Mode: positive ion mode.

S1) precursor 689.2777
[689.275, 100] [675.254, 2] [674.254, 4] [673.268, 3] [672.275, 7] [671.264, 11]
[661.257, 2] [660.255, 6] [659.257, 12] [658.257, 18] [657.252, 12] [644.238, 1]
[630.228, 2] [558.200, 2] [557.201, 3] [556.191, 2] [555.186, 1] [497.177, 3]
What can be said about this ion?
Formula only (level 4): C34H39F3N4O8, [M+H]+. RT 348 s.
Peaks: 630.228 C33H35F3NO8+ (CH5N3 lost); 657.252 C33H36F3N4O7+ (CH4O lost); 658.257 C33H37F3N4O7+•; 660.255 C33H37F3N3O8+ (CH3N lost); 671.264 C34H38F3N4O7+ (H2O lost); 672.275 C34H39F3N4O7+•; 674.254 C33H37F3N4O8+•; 689.275 precursor

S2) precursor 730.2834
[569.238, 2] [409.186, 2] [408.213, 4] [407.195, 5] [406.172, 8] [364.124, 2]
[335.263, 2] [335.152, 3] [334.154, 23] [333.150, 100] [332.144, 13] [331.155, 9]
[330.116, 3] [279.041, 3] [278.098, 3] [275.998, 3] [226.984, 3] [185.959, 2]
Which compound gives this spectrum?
Level 4: C32H50N3O12P2+. RT 364 s.

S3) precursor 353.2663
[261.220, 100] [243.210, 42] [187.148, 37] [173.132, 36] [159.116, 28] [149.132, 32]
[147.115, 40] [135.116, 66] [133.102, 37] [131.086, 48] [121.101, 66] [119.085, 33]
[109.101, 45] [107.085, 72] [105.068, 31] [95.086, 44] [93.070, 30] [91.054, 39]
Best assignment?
Likely formula C21H36O4 ([M+H]+, ion C21H37O4+). RT 408 s.
Peaks: 91.054 C7H7+; 93.070 C7H9+; 95.086 C7H11+; 107.085 C8H11+; 109.101 C8H13+; 119.085 C9H11+; 121.101 C9H13+; 131.086 C10H11+; 133.102 C10H13+; 135.116 C10H15+; 149.132 C11H17+; 159.116 C12H15+; 173.132 C13H17+; 187.148 C14H19+; 243.210 C18H27+; 261.220 C18H29O+ (C3H8O3 lost)

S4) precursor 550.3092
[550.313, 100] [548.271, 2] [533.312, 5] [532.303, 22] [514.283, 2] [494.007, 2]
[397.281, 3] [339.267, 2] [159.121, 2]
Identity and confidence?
Likely formula C31H45NO6 ([M+Na]+, ion C31H45NNaO6+). Likely class: Steroids and steroid derivatives. RT 431 s.
Peaks: 532.303 C31H43NNaO5+ (H2O lost); 533.312 C31H44NNaO5+•; 550.313 precursor
Structure candidates for C31H45NO6 [M+Na]+, most likely first: CC(CCC(=O)Nc1ccc(O)c(C(=O)O)c1)C1CCC2C3C(O)CC4CC(O)CCC4(C)C3CCC12C, p=11%; CC(CCC(=O)Nc1ccc(O)c(C(=O)O)c1)C1CCC2C3CCC4CC(O)CCC4(C)C3CC(O)C12C (in silico), p=11%; CC(CCC(=O)c1ccc(O)c(C(=O)O)c1N)C1CCC2C3C(O)CC4CC(O)CCC4(C)C3CCC12C, p=3%; not listed, p=75%

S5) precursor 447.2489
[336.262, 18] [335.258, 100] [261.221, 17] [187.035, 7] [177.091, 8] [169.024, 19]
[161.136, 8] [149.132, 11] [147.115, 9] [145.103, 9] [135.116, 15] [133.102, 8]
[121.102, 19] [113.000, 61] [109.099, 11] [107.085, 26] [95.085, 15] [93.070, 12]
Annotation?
Likely formula C22H39O7P ([M+H]+, ion C22H40O7P+). Likely class: Glycerophospholipids. RT 436 s.
Peaks: 93.070 C7H9+; 95.085 C7H11+; 107.085 C8H11+; 113.000 CH6O4P+; 121.102 C9H13+; 135.116 C10H15+; 149.132 C11H17+; 177.091 C11H13O2+; 261.221 C18H29O+; 335.258 C21H35O3+
Structure candidates for C22H39O7P [M+H]+, most likely first: CCC=CCC=CCC=CCCCCCCCC(=O)OCC(O)COP(=O)(O)OC (in silico), p=11%; CCC=CCC=CCC=CCCCCCCCC(=O)OC(CO)COP(=O)(O)OC (in silico), p=4%; not listed, p=85%

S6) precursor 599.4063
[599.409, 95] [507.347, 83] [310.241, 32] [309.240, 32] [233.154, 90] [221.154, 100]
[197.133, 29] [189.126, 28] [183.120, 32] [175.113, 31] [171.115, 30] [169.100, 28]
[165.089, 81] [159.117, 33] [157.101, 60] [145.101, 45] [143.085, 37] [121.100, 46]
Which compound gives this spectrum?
Ion formula C40H55O4+; adduct and structure open. Likely class: Prenol lipids. RT 441 s.
Peaks: 121.100 C9H13+; 143.085 C11H11+; 145.101 C11H13+; 157.101 C12H13+; 159.117 C12H15+; 169.100 C13H13+; 189.126 C13H17O+; 197.133 C15H17+; 221.154 C14H21O2+; 233.154 C15H21O2+; 507.347 C33H47O4+ (C7H8 lost); 599.409 precursor

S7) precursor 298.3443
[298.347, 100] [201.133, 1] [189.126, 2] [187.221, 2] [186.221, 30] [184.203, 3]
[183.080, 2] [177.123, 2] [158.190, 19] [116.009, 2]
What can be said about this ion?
Ion formula C20H44N+; adduct and structure open. Likely class: Organonitrogen compounds. RT 452 s.
Peaks: 158.190 C10H24N+; 186.221 C12H28N+; 298.347 precursor

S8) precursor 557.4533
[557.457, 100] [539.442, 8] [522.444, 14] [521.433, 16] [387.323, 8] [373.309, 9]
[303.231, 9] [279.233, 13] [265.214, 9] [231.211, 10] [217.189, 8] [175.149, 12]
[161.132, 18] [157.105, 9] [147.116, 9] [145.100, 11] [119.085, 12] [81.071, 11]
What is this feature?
Ion formula C36H61O4+; adduct and structure open. RT 459 s.
Peaks: 119.085 C9H11+; 145.100 C11H13+; 147.116 C11H15+; 161.132 C12H17+; 175.149 C13H19+; 231.211 C17H27+; 279.233 C18H31O2+; 303.231 C20H31O2+; 373.309 C25H41O2+; 387.323 C26H43O2+; 521.433 C36H57O2+ (2 H2O lost); 522.444 C36H58O2+•; 557.457 precursor

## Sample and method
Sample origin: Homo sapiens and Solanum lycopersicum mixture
Mass spectrometer: maXis
Extract: 70/30 methanol/water, SPE Oasis HLB
Material: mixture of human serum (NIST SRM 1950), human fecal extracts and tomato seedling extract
Serum percent: 0
Study: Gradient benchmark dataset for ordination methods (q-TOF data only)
